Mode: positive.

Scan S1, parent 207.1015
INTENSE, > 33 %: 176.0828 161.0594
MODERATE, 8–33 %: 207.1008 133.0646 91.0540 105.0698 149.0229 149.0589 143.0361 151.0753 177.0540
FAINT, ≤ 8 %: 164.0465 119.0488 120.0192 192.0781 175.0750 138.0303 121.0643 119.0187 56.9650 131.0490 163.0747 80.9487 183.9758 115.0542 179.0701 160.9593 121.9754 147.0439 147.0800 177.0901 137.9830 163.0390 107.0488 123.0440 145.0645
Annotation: The ion is C12H15O3+. Collision energy 27.5.
Annotated peaks: 207.1008: precursor; 179.0701: C10H11O3+; 177.0901: C11H13O2+; 177.0540: C10H9O3+; 176.0828: C11H12O2+•; 175.0750: C11H11O2+; 163.0747: C10H11O2+; 163.0390: C9H7O3+; 161.0594: C10H9O2+; 151.0753: C9H11O2+; 149.0589: C9H9O2+; 149.0229: C8H5O3+; 147.0800: C10H11O+; 147.0439: C9H7O2+; 145.0645: C10H9O+; 133.0646: C9H9O+; 131.0490: C9H7O+; 123.0440: C7H7O2+; 121.0643: C8H9O+; 119.0488: C8H7O+; 115.0542: C9H7+; 107.0488: C7H7O+; 105.0698: C8H9+; 91.0540: C7H7+

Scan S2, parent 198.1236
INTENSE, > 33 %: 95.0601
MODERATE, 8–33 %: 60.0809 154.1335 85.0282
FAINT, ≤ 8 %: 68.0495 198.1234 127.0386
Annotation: The ion is C9H16N3O2+. Class: Carboxylic acids and derivatives. Collision energy 27.5.
Annotated peaks: 198.1234: precursor; 154.1335: C8H16N3+; 95.0601: C5H7N2+; 85.0282: C4H5O2+; 68.0495: C4H6N+; 60.0809: C3H10N+

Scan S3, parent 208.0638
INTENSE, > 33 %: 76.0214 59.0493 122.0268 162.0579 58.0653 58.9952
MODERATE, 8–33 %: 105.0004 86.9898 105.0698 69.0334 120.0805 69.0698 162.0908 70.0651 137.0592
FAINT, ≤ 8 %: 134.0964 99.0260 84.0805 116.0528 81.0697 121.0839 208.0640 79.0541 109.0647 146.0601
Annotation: C7H14NO4S+; most likely C7H13NO4S as [M+H]+. No structure assigned. Collision energy 27.5.
Annotated peaks: 208.0640: precursor; 162.0579: C6H12NO2S+; 122.0268: C3H8NO2S+; 116.0528: C5H10NS+; 105.0004: C3H5O2S+; 99.0260: C5H7S+; 86.9898: C3H3OS+; 84.0805: C5H10N+; 81.0697: C6H9+; 79.0541: C6H7+; 76.0214: C2H6NS+; 70.0651: C4H8N+; 69.0698: C5H9+; 69.0334: C4H5O+; 59.0493: C3H7O+; 58.9952: C2H3S+; 58.0653: C3H8N+
Structure candidates for C7H13NO4S [M+H]+, most likely first: CC(C)(O)C(=O)NC(CS)C(=O)O (in silico) (0.12); 2-(2-hydroxybutanoylamino)-3-sulfanylpropanoic acid, CCC(O)C(=O)NC(CS)C(=O)O (in silico) (0.09); something else (0.79)

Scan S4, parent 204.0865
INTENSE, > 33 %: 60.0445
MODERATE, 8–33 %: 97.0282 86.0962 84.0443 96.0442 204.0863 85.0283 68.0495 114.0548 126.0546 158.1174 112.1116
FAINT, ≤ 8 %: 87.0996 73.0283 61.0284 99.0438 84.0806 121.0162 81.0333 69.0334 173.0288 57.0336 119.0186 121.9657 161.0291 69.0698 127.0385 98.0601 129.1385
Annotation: The ion is C8H14NO5+. Collision energy 27.5.
Annotated peaks: 204.0863: precursor; 126.0546: C6H8NO2+; 114.0548: C5H8NO2+; 99.0438: C5H7O2+; 97.0282: C5H5O2+; 96.0442: C5H6NO+; 86.0962: C5H12N+; 85.0283: C4H5O2+; 84.0806: C5H10N+; 84.0443: C4H6NO+; 81.0333: C5H5O+; 73.0283: C3H5O2+; 69.0698: C5H9+; 69.0334: C4H5O+; 68.0495: C4H6N+; 61.0284: C2H5O2+; 60.0445: C2H6NO+; 57.0336: C3H5O+

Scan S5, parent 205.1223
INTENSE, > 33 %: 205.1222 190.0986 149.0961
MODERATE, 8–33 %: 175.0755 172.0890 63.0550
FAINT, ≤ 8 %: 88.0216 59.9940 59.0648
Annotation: The ion is C13H17O2+. Collision energy 27.5.
Annotated peaks: 205.1222: precursor; 190.0986: C12H14O2+•; 175.0755: C11H11O2+; 149.0961: C10H13O+
Structure candidates for C13H16O2 [M+H]+, most likely first: 2,2,3,5,6-pentamethyl-1-benzofuran-4-one, CC1=C(C)C(=O)C2=C(C)C(C)(C)OC2=C1 (0.17); 6-methoxy-7,8-dimethyl-3,4-dihydro-2H-naphthalen-1-one, COc1cc2c(c(C)c1C)C(=O)CCC2 (0.07); 7-methoxy-2,4,5-trimethyl-2,3-dihydroinden-1-one, COc1cc(C)c(C)c2c1C(=O)C(C)C2 (0.03); something else (0.73)

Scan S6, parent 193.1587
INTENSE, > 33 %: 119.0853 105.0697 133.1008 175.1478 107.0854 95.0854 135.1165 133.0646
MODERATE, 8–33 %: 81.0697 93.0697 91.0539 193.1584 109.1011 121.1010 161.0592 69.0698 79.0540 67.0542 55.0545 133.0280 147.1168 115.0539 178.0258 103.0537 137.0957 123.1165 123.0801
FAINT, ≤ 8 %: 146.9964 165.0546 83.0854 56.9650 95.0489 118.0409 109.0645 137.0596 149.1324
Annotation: The ion is C13H21O+. Collision energy 27.5.
Annotated peaks: 193.1584: precursor; 175.1478: C13H19+; 149.1324: C11H17+; 147.1168: C11H15+; 137.0957: C9H13O+; 135.1165: C10H15+; 133.1008: C10H13+; 123.1165: C9H15+; 123.0801: C8H11O+; 121.1010: C9H13+; 119.0853: C9H11+; 109.1011: C8H13+; 109.0645: C7H9O+; 107.0854: C8H11+; 105.0697: C8H9+; 103.0537: C8H7+; 95.0854: C7H11+; 95.0489: C6H7O+; 93.0697: C7H9+; 91.0539: C7H7+; 83.0854: C6H11+; 81.0697: C6H9+; 79.0540: C6H7+; 69.0698: C5H9+; 67.0542: C5H7+; 55.0545: C4H7+

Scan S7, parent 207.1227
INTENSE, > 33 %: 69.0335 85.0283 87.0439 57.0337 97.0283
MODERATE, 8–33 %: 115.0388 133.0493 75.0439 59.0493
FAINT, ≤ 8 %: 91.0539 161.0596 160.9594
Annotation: C9H19O5+; most likely C9H18O5 as [M+H]+. No structure assigned. Collision energy 27.5.
Annotated peaks: 133.0493: C5H9O4+; 97.0283: C5H5O2+; 91.0539: C7H7+; 87.0439: C4H7O2+; 85.0283: C4H5O2+; 75.0439: C3H7O2+; 69.0335: C4H5O+; 59.0493: C3H7O+; 57.0337: C3H5O+
Structure candidates for C9H18O5 [M+H]+, most likely first: 2-butoxy-4-(hydroxymethyl)oxolane-3,4-diol, CCCCOC1OCC(O)(CO)C1O (0.44); something else (0.56)

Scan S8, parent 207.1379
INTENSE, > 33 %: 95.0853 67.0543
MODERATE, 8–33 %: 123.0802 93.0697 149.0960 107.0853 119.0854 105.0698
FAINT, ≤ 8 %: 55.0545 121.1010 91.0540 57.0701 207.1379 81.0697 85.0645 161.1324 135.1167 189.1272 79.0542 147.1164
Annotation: The ion is C13H19O2+. Collision energy 27.5.
Annotated peaks: 207.1379: precursor; 161.1324: C12H17+; 149.0960: C10H13O+; 123.0802: C8H11O+; 121.1010: C9H13+; 119.0854: C9H11+; 107.0853: C8H11+; 105.0698: C8H9+; 95.0853: C7H11+; 93.0697: C7H9+; 91.0540: C7H7+; 85.0645: C5H9O+; 81.0697: C6H9+; 67.0543: C5H7+; 57.0701: C4H9+; 55.0545: C4H7+
Structure candidates for C13H18O2 [M+H]+, most likely first: 4-Oxo-b-ionone, CC(=O)C=CC1=C(C)C(=O)CCC1(C)C (0.08); 3,5,5-trimethyl-4-[(E)-3-oxobut-1-enyl]cyclohex-2-en-1-one, CC(=O)C=CC1C(C)=CC(=O)CC1(C)C (0.05); something else (0.87)

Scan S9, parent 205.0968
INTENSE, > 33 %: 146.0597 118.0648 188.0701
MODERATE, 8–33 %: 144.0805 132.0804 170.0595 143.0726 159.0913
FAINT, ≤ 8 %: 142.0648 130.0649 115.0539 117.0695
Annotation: [M+H]+, C11H12N2O2, NC(Cc1c[nH]c2ccccc12)C(=O)O, Tryptophan [level 2]. Collision energy 27.5.
Annotated peaks: 188.0701: C11H10NO2+; 170.0595: C11H8NO+; 159.0913: C10H11N2+ tryptophan immonium; 146.0597: C9H8NO+; 144.0805: C10H10N+; 142.0648: C10H8N+; 132.0804: C9H10N+ (piece *Cc1c[nH]c2ccccc12); 130.0649: C9H8N+ indolylmethyl (quinolinium); 118.0648: C8H8N+ (piece *c1c[nH]c2ccccc12); 117.0695: C9H9+; 115.0539: C9H7+

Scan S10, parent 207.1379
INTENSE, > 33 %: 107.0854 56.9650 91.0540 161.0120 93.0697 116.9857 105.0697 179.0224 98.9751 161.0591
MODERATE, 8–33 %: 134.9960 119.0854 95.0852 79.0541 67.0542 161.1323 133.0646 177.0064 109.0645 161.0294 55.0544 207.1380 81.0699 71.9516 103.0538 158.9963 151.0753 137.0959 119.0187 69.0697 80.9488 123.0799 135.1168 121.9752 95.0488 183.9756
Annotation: The ion is C13H19O2+. Collision energy 27.5.
Annotated peaks: 207.1380: precursor; 161.1323: C12H17+; 151.0753: C9H11O2+; 137.0959: C9H13O+; 135.1168: C10H15+; 133.0646: C9H9O+; 123.0799: C8H11O+; 119.0854: C9H11+; 109.0645: C7H9O+; 107.0854: C8H11+; 105.0697: C8H9+; 103.0538: C8H7+; 95.0852: C7H11+; 95.0488: C6H7O+; 93.0697: C7H9+; 91.0540: C7H7+; 81.0699: C6H9+; 79.0541: C6H7+; 69.0697: C5H9+; 67.0542: C5H7+; 55.0544: C4H7+

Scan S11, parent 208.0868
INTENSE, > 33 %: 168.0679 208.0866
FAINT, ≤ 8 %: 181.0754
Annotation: C13H10N3+; most likely C13H9N3 as [M+H]+. No structure assigned. Collision energy 27.5.
Annotated peaks: 208.0866: precursor; 181.0754: C12H9N2+; 168.0679: C11H8N2+•
Structure candidates for C13H9N3 [M+H]+, most likely first: 2-benzo[f]benzimidazol-3-ylacetonitrile, N#CCn1cnc2cc3ccccc3cc21 (0.12); something else (0.88)

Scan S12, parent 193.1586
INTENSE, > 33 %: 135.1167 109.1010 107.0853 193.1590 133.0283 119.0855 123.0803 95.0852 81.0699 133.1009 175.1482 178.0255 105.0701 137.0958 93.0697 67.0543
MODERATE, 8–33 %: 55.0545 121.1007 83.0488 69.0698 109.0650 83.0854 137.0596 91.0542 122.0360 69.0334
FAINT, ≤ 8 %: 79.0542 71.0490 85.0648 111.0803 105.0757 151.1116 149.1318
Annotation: The ion is C13H21O+. Collision energy 27.5.
Annotated peaks: 193.1590: precursor; 175.1482: C13H19+; 151.1116: C10H15O+; 149.1318: C11H17+; 137.0958: C9H13O+; 135.1167: C10H15+; 133.1009: C10H13+; 123.0803: C8H11O+; 121.1007: C9H13+; 119.0855: C9H11+; 111.0803: C7H11O+; 109.1010: C8H13+; 109.0650: C7H9O+; 107.0853: C8H11+; 105.0701: C8H9+; 95.0852: C7H11+; 93.0697: C7H9+; 91.0542: C7H7+; 85.0648: C5H9O+; 83.0854: C6H11+; 83.0488: C5H7O+; 81.0699: C6H9+; 79.0542: C6H7+; 71.0490: C4H7O+; 69.0698: C5H9+; 69.0334: C4H5O+; 67.0543: C5H7+; 55.0545: C4H7+
Structure candidates for C13H20O [M+H]+, most likely first: Ionone, CC(=O)C=CC1C(C)=CCCC1(C)C (0.12); something else (0.88)

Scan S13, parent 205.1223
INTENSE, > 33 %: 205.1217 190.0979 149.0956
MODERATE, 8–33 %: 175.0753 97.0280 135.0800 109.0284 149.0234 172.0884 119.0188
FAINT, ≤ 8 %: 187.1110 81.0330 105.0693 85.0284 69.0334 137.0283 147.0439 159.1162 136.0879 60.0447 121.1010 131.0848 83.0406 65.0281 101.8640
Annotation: The ion is C13H17O2+. Collision energy 27.5.
Annotated peaks: 205.1217: precursor; 190.0979: C12H14O2+•; 187.1110: C13H15O+; 175.0753: C11H11O2+; 172.0884: C12H12O+•; 159.1162: C12H15+; 149.0956: C10H13O+; 147.0439: C9H7O2+; 135.0800: C9H11O+; 131.0848: C10H11+; 121.1010: C9H13+; 109.0284: C6H5O2+; 105.0693: C8H9+; 97.0280: C5H5O2+; 85.0284: C4H5O2+; 81.0330: C5H5O+; 69.0334: C4H5O+

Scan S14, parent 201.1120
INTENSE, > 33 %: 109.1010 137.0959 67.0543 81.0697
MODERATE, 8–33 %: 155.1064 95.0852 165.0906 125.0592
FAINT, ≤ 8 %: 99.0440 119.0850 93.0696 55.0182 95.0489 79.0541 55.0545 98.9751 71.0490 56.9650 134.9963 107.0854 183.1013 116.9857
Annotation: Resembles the [M+H]+ spectrum of FA 9:2 (m/z 155.1067); the precursor differs by +CH2O2. 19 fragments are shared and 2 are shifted. Ion C10H17O4+, neutral C10H16O4. The link is tentative. Collision energy 27.5.
Annotated peaks: 183.1013: C10H15O3+; 165.0906: C10H13O2+; 155.1064: C9H15O2+; 137.0959: C9H13O+; 125.0592: C7H9O2+; 119.0850: C9H11+; 109.1010: C8H13+; 107.0854: C8H11+; 99.0440: C5H7O2+; 95.0852: C7H11+; 95.0489: C6H7O+; 93.0696: C7H9+; 81.0697: C6H9+; 79.0541: C6H7+; 71.0490: C4H7O+; 67.0543: C5H7+; 55.0545: C4H7+

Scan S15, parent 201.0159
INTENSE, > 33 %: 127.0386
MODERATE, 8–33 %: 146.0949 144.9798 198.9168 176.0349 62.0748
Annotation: Unknown. Collision energy 27.5.

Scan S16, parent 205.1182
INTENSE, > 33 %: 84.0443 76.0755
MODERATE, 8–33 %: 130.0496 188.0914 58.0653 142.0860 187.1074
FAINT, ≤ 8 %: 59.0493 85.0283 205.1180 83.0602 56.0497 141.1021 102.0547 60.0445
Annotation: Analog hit: Gamma-Glutamylalanine | CC(NC(=O)CCC(N)C(=O)O)C(=O)O | [M+H]+ | delta -13.9793 | +H2 -O. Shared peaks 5, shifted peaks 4. Ion C8H17N2O4+, neutral C8H16N2O4. Likely change: a carbonyl reduced to CH2. The scaffold is a hypothesis. Collision energy 27.5.
Annotated peaks: 205.1180: precursor; 188.0914: C8H14NO4+; 187.1074: C8H15N2O3+; 142.0860: C7H12NO2+; 130.0496: C5H8NO3+; 102.0547: C4H8NO2+; 85.0283: C4H5O2+; 84.0443: C4H6NO+; 76.0755: C3H10NO+; 56.0497: C3H6N+

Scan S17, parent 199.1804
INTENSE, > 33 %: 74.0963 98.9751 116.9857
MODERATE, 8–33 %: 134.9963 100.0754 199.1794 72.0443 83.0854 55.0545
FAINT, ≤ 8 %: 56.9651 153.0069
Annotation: C11H23N2O+; most likely C11H22N2O as [M+H]+. No structure assigned. Collision energy 27.5.
Annotated peaks: 199.1794: precursor; 100.0754: C5H10NO+; 83.0854: C6H11+; 74.0963: C4H12N+; 72.0443: C3H6NO+; 55.0545: C4H7+
Structure candidates for C11H22N2O [M+H]+, most likely first: 3-cyclohexyl-1,1-diethylurea, CCN(CC)C(=O)NC1CCCCC1 (0.26); something else (0.74)

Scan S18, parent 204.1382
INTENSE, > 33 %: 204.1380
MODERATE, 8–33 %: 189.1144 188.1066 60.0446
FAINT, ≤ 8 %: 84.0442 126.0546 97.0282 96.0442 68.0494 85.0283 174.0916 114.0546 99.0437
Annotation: The ion is C13H18NO+. Collision energy 27.5.
Annotated peaks: 204.1380: precursor; 189.1144: C12H15NO+•; 188.1066: C12H14NO+; 174.0916: C11H12NO+; 96.0442: C5H6NO+; 84.0442: C4H6NO+; 68.0494: C4H6N+; 60.0446: C2H6NO+
Structure candidates for C13H17NO [M+H]+, most likely first: 5-methoxy-1,3,3-trimethyl-2-methylideneindole, C=C1N(C)c2ccc(OC)cc2C1(C)C (0.11); 2-(4-tert-butylphenyl)-4,5-dihydro-1,3-oxazole, CC(C)(C)c1ccc(C2=NCCO2)cc1 (0.04); something else (0.85)

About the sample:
Species named by the depositors: Manihot esculenta
Acquired on: Q Exactive
Data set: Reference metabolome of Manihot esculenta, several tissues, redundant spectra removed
